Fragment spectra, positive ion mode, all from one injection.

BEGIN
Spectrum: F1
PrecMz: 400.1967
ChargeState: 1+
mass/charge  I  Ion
190.159  434  C13H20N+
259.133  296  C16H19O3+
273.148  227  C17H21O3+
287.128  330  C17H19O4+
301.143  262  C18H21O4+
305.138  330  C17H21O5+
319.154  510  C18H23O5+
333.133  297  C18H21O6+
337.165  398  C18H25O6+
347.149  477  C19H23O6+
351.144  278  C18H23O7+
359.147  295
365.159  1000  C19H25O7+
383.171  358  C19H27O8+
END
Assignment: The ion is C19H30NO8+. Confidence 1.00. Observed at 382 s.

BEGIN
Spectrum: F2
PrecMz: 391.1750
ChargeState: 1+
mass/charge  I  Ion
114.091  111
149.024  734  C8H5O3+
183.118  96  C14H15+
267.138  129  C18H19O2+
281.154  100  C19H21O2+
285.149  97  C18H21O3+
313.144  102  C19H21O4+
327.160  245  C20H23O4+
331.155  105  C19H23O5+
345.170  147  C20H25O5+
355.154  127  C21H23O5+
373.125  96
373.165  302  C21H25O6+
391.175  1000  C21H27O7+ precursor
END
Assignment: The ion is C21H27O7+. Confidence 1.00. Observed at 382 s.

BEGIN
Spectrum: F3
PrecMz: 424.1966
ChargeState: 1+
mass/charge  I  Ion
297.149  239  C19H21O3+
301.144  228  C18H21O4+
315.160  231  C19H23O4+
325.144  269  C20H21O4+
329.139  252  C19H21O5+
343.155  537  C20H23O5+
343.192  235
347.149  274  C19H23O6+
361.165  477  C20H25O6+
371.146  382
371.191  306
389.160  1000  C21H25O7+
389.199  306
407.168  758
END
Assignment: Ion C21H30NO8+, likely [M+NH4]+ of C21H26O8; structure open. Confidence 0.94. Observed at 382 s.

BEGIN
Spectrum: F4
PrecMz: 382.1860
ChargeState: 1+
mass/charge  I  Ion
259.133  205  C16H19O3+
273.149  226  C17H21O3+
287.128  200  C17H19O4+
301.143  449  C18H21O4+
301.180  291
305.138  234  C17H21O5+
319.154  529  C18H23O5+
319.191  207
329.138  387  C19H21O5+
329.175  293
347.149  911  C19H23O6+
347.186  511
365.160  1000  C19H25O7+
365.197  238
END
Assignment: Ion C19H28NO7+, likely [M+NH4]+ of C19H24O7; structure open. Confidence 0.94. Observed at 382 s.

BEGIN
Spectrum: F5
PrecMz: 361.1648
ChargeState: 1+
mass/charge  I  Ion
209.133  55  C16H17+
213.129  57
241.123  59  C16H17O2+
255.138  99  C17H19O2+
269.154  108  C18H21O2+
283.133  87  C18H19O3+
287.164  55  C18H23O3+
297.149  150  C19H21O3+
301.140  57
315.159  169  C19H23O4+
325.144  84  C20H21O4+
343.154  254  C20H23O5+
343.193  59
361.164  1000  C20H25O6+ precursor
END
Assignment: The ion is C20H25O6+. Confidence 1.00. Observed at 383 s.

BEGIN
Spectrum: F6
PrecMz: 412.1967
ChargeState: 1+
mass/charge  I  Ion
285.149  280  C18H21O3+
299.128  261  C18H19O4+
303.159  322  C18H23O4+
313.144  253  C19H21O4+
317.139  299  C18H21O5+
331.154  492  C19H23O5+
335.149  260  C18H23O6+
345.134  257  C19H21O6+
349.165  481  C19H25O6+
359.149  472  C20H23O6+
359.187  260
371.147  265
377.159  1000  C20H25O7+
395.170  677  C20H27O8+
END
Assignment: Ion C20H30NO8+, likely [M+NH4]+ of C20H26O8; structure open. Confidence 0.97. Observed at 384 s.

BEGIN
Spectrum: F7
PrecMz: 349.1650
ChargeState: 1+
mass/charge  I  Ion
171.117  173  C13H15+
201.127  169  C14H17O+
225.128  182  C16H17O+
229.123  147  C15H17O2+
239.144  176  C17H19O+
243.138  299  C16H19O2+
257.154  252  C17H21O2+
267.138  187  C18H19O2+
271.133  187  C17H19O3+
285.148  395  C18H21O3+
303.159  410  C18H23O4+
313.143  282  C19H21O4+
331.154  624  C19H23O5+
349.164  1000  C19H25O6+ precursor
END
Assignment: The ion is C19H25O6+. Confidence 1.00. Observed at 384 s.

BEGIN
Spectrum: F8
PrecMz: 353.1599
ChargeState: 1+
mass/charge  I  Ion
229.123  532  C15H17O2+
243.138  507  C16H19O2+
247.133  502  C15H19O3+
257.118  372  C16H17O3+
261.148  411  C16H21O3+
271.133  433  C17H19O3+
275.128  482  C16H19O4+
289.144  752  C17H21O4+
307.154  535  C17H23O5+
317.138  539  C18H21O5+
318.141  435
335.149  818  C18H23O6+
336.150  546
353.161  1000  C18H25O7+ precursor
END
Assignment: Ion C18H25O7+, likely [M+H]+ of C18H24O7; structure open. Confidence 0.94. Observed at 385 s.

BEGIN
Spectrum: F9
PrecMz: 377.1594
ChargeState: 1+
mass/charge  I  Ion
197.133  81  C15H17+
253.123  86  C17H17O2+
267.138  82  C18H19O2+
271.133  102  C17H19O3+
285.149  117  C18H21O3+
295.133  81  C19H19O3+
299.128  98  C18H19O4+
313.143  192  C19H21O4+
313.180  92
331.155  396  C19H23O5+
341.138  91  C20H21O5+
359.149  308  C20H23O6+
359.187  101
377.158  1000  C20H25O7+ precursor
END
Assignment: The ion is C20H25O7+. Confidence 1.00. Observed at 385 s.

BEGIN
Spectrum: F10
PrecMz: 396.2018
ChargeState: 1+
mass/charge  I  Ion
255.138  129  C17H19O2+
269.154  283  C18H21O2+
287.164  151  C18H23O3+
297.149  213  C19H21O3+
301.144  165  C18H21O4+
315.159  451  C19H23O4+
319.155  108  C18H23O5+
333.170  334  C19H25O5+
343.154  338  C20H23O5+
355.152  111
361.128  109
361.165  1000  C20H25O6+
379.137  167
379.176  558  C20H27O7+
END
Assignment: Ion C20H30NO7+, likely [M+NH4]+ of C20H26O7; structure open. Confidence 0.97. Observed at 387 s.

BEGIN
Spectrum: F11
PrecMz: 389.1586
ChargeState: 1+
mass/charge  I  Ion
119.086  44  C9H11+
283.133  56  C18H19O3+
283.169  40  C19H23O2+
297.149  50  C19H21O3+
307.169  36
311.128  38  C19H19O4+
325.148  60
325.177  59
343.155  43  C20H23O5+
343.192  61
353.175  62
371.149  125  C21H23O6+
371.187  81
389.158  1000  C21H25O7+ precursor
END
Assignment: The ion is C21H25O7+. Possibly formed in the source. Confidence 0.94. Observed at 387 s.

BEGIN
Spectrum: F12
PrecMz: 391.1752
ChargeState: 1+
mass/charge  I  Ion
149.024  820  C8H5O3+
225.128  95  C16H17O+
267.138  103  C18H19O2+
285.149  117  C18H21O3+
295.133  101  C19H19O3+
299.165  108  C19H23O3+
309.149  96  C20H21O3+
313.143  120  C19H21O4+
327.159  202  C20H23O4+
331.155  101  C19H23O5+
345.170  157  C20H25O5+
355.154  174  C21H23O5+
373.165  263  C21H25O6+
391.175  1000  C21H27O7+ precursor
END
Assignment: The ion is C21H27O7+. Confidence 0.99. Observed at 388 s.

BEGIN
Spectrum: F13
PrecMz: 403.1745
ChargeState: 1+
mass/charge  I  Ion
109.065  43  C7H9O+
161.096  45  C11H13O+
197.132  43  C15H17+
311.164  59  C20H23O3+
331.209  115
339.159  100  C21H23O4+
341.173  44
357.170  74  C21H25O5+
367.153  61  C22H23O5+
368.180  49
385.126  43
385.165  132  C22H25O6+
385.208  59
403.175  1000  C22H27O7+ precursor
END
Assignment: The ion is C22H27O7+. Confidence 0.99. Observed at 388 s.

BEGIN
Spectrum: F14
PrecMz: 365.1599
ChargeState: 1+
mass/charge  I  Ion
241.123  214  C16H17O2+
255.139  212  C17H19O2+
259.133  233  C16H19O3+
273.149  235  C17H21O3+
287.128  200  C17H19O4+
301.143  377  C18H21O4+
301.180  234
305.138  188  C17H21O5+
319.154  341  C18H23O5+
329.138  270  C19H21O5+
329.175  218
347.149  435  C19H23O6+
347.187  285
365.158  1000  C19H25O7+ precursor
END
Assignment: The ion is C19H25O7+. Confidence 1.00. Observed at 389 s.

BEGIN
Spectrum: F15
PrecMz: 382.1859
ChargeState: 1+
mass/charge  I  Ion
115.076  523  C6H11O2+
259.133  241  C16H19O3+
273.149  287  C17H21O3+
287.128  240  C17H19O4+
301.144  603  C18H21O4+
301.180  230
319.154  662  C18H23O5+
329.138  406  C19H21O5+
329.175  402
347.149  962  C19H23O6+
347.186  520
365.160  1000  C19H25O7+
365.198  311
382.189  234  C19H28NO7+ precursor
END
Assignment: Ion C19H28NO7+, likely [M+NH4]+ of C19H24O7; structure open. Confidence 0.93. Observed at 389 s.

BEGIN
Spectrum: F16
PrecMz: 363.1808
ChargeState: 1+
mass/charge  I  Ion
243.138  157  C16H19O2+
257.154  209  C17H21O2+
271.133  167  C17H19O3+
271.169  243  C18H23O2+
285.149  202  C18H21O3+
299.128  178  C18H19O4+
299.164  400  C19H23O3+
303.160  161  C18H23O4+
317.138  158  C18H21O5+
317.175  351  C19H25O4+
327.159  336  C20H23O4+
345.133  252
345.170  598  C20H25O5+
363.183  1000  C20H27O6+ precursor
END
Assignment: The ion is C20H27O6+. Confidence 1.00. Observed at 389 s.

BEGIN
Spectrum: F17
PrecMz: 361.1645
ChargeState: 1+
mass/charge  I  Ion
157.101  76  C12H13+
173.097  67  C12H13O+
197.132  62  C15H17+
227.144  65  C16H19O+
255.139  78  C17H19O2+
269.154  124  C18H21O2+
283.133  74  C18H19O3+
297.148  130  C19H21O3+
301.144  60  C18H21O4+
315.159  173  C19H23O4+
325.144  86  C20H21O4+
343.154  272  C20H23O5+
343.191  60
361.164  1000  C20H25O6+ precursor
END
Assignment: The ion is C20H25O6+. Confidence 1.00. Observed at 390 s.

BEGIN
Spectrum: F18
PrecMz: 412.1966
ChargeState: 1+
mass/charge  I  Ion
285.148  256  C18H21O3+
303.160  296  C18H23O4+
313.143  282  C19H21O4+
317.139  328  C18H21O5+
331.154  614  C19H23O5+
335.150  259  C18H23O6+
349.165  478  C19H25O6+
359.148  473  C20H23O6+
359.187  319
363.144  259  C19H23O7+
371.147  247
377.159  1000  C20H25O7+
377.198  299
395.170  570  C20H27O8+
END
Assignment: Ion C20H30NO8+, likely [M+NH4]+ of C20H26O8; structure open. Confidence 0.97. Observed at 390 s.

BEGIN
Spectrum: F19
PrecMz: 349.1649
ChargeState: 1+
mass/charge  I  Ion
171.117  156  C13H15+
173.097  144  C12H13O+
197.133  160  C15H17+
229.123  188  C15H17O2+
243.138  227  C16H19O2+
257.154  240  C17H21O2+
271.133  216  C17H19O3+
285.149  324  C18H21O3+
289.144  141  C17H21O4+
303.159  375  C18H23O4+
313.143  269  C19H21O4+
331.154  541  C19H23O5+
331.191  155
349.165  1000  C19H25O6+ precursor
END
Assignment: The ion is C19H25O6+. Confidence 1.00. Observed at 390 s.

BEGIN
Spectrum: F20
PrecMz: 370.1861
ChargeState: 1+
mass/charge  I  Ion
229.123  186  C15H17O2+
243.139  169  C16H19O2+
261.148  168  C16H21O3+
271.134  182  C17H19O3+
275.128  235  C16H19O4+
289.144  511  C17H21O4+
293.138  234  C16H21O5+
307.155  499  C17H23O5+
317.138  465  C18H21O5+
317.175  222
321.135  208
335.149  1000  C18H23O6+
335.186  269
353.160  771  C18H25O7+
END
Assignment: Ion C18H28NO7+, likely [M+NH4]+ of C18H24O7; structure open. Confidence 0.97. Observed at 391 s.

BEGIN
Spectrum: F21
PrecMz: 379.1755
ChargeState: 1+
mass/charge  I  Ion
241.123  164
255.138  227  C17H19O2+
269.154  223  C18H21O2+
273.149  221  C17H21O3+
287.164  180  C18H23O3+
297.149  262  C19H21O3+
301.144  246  C18H21O4+
315.159  470  C19H23O4+
319.155  169  C18H23O5+
333.170  296  C19H25O5+
343.154  354  C20H23O5+
361.165  504  C20H25O6+
362.165  168
379.174  1000  C20H27O7+ precursor
END
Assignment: The ion is C20H27O7+. Confidence 1.00. Observed at 391 s.

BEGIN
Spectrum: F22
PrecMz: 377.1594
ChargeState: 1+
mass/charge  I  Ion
171.117  75  C13H15+
225.127  74  C16H17O+
271.133  108  C17H19O3+
285.149  100  C18H21O3+
299.165  79  C19H23O3+
313.144  166  C19H21O4+
313.180  122
317.139  76  C18H21O5+
331.154  132  C19H23O5+
341.138  86  C20H21O5+
341.176  106
359.148  225  C20H23O6+
359.187  143
377.158  1000  C20H25O7+ precursor
END
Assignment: The ion is C20H25O7+. Confidence 1.00. Observed at 391 s.

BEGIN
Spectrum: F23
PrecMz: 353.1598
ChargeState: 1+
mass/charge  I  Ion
215.107  489  C14H15O2+
229.123  571  C15H17O2+
243.138  522  C16H19O2+
257.117  486  C16H17O3+
275.128  632  C16H19O4+
289.144  750  C17H21O4+
307.154  495  C17H23O5+
317.139  645  C18H21O5+
317.175  500
335.148  843  C18H23O6+
335.186  732
336.151  554
336.188  558
353.161  1000  C18H25O7+ precursor
END
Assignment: Ion C18H25O7+, likely [M+H]+ of C18H24O7; structure open. Confidence 0.91. Observed at 393 s.

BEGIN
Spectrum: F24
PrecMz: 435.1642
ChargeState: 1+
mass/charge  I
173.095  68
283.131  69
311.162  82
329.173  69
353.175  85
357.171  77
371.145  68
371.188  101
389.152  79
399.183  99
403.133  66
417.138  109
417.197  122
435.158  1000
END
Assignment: No annotation. Observed at 393 s.

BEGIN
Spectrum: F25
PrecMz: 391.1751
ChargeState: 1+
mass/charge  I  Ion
149.024  834  C8H5O3+
167.034  80  C8H7O4+
225.127  91  C16H17O+
267.138  115  C18H19O2+
285.149  90  C18H21O3+
299.165  90  C19H23O3+
309.148  107  C20H21O3+
313.143  95  C19H21O4+
327.159  176  C20H23O4+
345.170  180  C20H25O5+
355.153  115  C21H23O5+
355.188  88
373.165  289  C21H25O6+
391.174  1000  C21H27O7+ precursor
END
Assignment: The ion is C21H27O7+. Confidence 1.00. Observed at 394 s.

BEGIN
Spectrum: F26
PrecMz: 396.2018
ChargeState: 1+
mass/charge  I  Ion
255.138  184  C17H19O2+
273.149  196  C17H21O3+
287.164  196  C18H23O3+
297.150  267  C19H21O3+
301.143  232  C18H21O4+
315.159  519  C19H23O4+
319.154  198  C18H23O5+
333.133  225  C18H21O6+
333.170  451  C19H25O5+
343.154  457  C20H23O5+
361.127  198
361.165  1000  C20H25O6+
379.137  199
379.176  691  C20H27O7+
END
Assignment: Ion C20H30NO7+, likely [M+NH4]+ of C20H26O7; structure open. Confidence 0.98. Observed at 394 s.

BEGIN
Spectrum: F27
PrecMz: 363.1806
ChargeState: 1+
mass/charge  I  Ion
157.101  202  C12H13+
243.138  198  C16H19O2+
257.154  198  C17H21O2+
271.136  208
271.168  254
285.149  207  C18H21O3+
299.164  459  C19H23O3+
303.159  198  C18H23O4+
317.139  196  C18H21O5+
317.175  349  C19H25O4+
327.159  372  C20H23O4+
345.133  259
345.170  618  C20H25O5+
363.181  1000  C20H27O6+ precursor
END
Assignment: The ion is C20H27O6+. Confidence 1.00. Observed at 395 s.

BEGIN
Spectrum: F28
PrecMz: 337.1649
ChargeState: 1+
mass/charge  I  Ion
159.117  240  C12H15+
171.117  252  C13H15+
185.133  220  C14H17+
217.123  227  C14H17O2+
227.144  232  C16H19O+
231.138  354  C15H19O2+
245.154  342  C16H21O2+
255.138  265  C17H19O2+
259.133  269  C16H19O3+
273.149  531  C17H21O3+
291.159  466  C17H23O4+
301.144  455  C18H21O4+
319.154  645  C18H23O5+
337.164  1000  C18H25O6+ precursor
END
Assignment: The ion is C18H25O6+. Confidence 1.00. Observed at 395 s.

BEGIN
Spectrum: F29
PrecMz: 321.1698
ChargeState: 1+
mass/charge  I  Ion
159.117  249  C12H15+
171.117  224  C13H15+
173.132  218  C13H17+
215.108  225  C14H15O2+
215.143  279  C15H19O+
229.159  230  C16H21O+
243.138  243  C16H19O2+
257.154  504  C17H21O2+
261.149  215  C16H21O3+
275.128  248  C16H19O4+
275.164  408  C17H23O3+
285.149  351  C18H21O3+
303.159  698  C18H23O4+
321.170  1000  C18H25O5+ precursor
END
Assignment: The ion is C18H25O5+. Confidence 1.00. Observed at 396 s.

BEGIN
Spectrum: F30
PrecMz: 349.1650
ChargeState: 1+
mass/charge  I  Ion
171.117  175  C13H15+
225.128  179  C16H17O+
229.123  164  C15H17O2+
243.138  280  C16H19O2+
257.154  279  C17H21O2+
267.138  161  C18H19O2+
271.133  224  C17H19O3+
285.149  430  C18H21O3+
303.159  394  C18H23O4+
313.144  248  C19H21O4+
313.180  173
331.154  538  C19H23O5+
331.191  239
349.165  1000  C19H25O6+ precursor
END
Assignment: The ion is C19H25O6+. Confidence 1.00. Observed at 396 s.

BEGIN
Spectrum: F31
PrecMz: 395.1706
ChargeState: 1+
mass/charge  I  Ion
243.139  260  C16H19O2+
271.134  280  C17H19O3+
285.149  303  C18H21O3+
299.128  331  C18H19O4+
303.160  244  C18H23O4+
313.144  326  C19H21O4+
317.139  344  C18H21O5+
331.155  500  C19H23O5+
335.149  266  C18H23O6+
349.166  271  C19H25O6+
359.148  462  C20H23O6+
359.187  250
377.158  465
395.172  1000  C20H27O8+ precursor
END
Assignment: Ion C20H27O8+, likely [M+H]+ of C20H26O8; structure open. Confidence 0.92. Observed at 396 s.

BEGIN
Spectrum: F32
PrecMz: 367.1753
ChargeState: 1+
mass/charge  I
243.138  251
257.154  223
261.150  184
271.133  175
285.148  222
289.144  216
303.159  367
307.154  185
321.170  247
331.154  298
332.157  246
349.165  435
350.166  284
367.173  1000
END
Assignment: No confident match or formula. Observed at 397 s.

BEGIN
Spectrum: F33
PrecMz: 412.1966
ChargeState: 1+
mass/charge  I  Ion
271.133  262  C17H19O3+
289.144  280  C17H21O4+
299.128  336  C18H19O4+
303.159  272  C18H23O4+
313.144  293  C19H21O4+
317.139  376  C18H21O5+
331.154  564  C19H23O5+
335.149  336  C18H23O6+
349.165  439  C19H25O6+
359.148  470  C20H23O6+
359.186  298
363.144  321  C19H23O7+
377.159  1000  C20H25O7+
395.169  590
END
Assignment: Ion C20H30NO8+, likely [M+NH4]+ of C20H26O8; structure open. Confidence 0.96. Observed at 397 s.

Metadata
Source given for the study: environmental samples
Mass spectrometer: Q Exactive
Study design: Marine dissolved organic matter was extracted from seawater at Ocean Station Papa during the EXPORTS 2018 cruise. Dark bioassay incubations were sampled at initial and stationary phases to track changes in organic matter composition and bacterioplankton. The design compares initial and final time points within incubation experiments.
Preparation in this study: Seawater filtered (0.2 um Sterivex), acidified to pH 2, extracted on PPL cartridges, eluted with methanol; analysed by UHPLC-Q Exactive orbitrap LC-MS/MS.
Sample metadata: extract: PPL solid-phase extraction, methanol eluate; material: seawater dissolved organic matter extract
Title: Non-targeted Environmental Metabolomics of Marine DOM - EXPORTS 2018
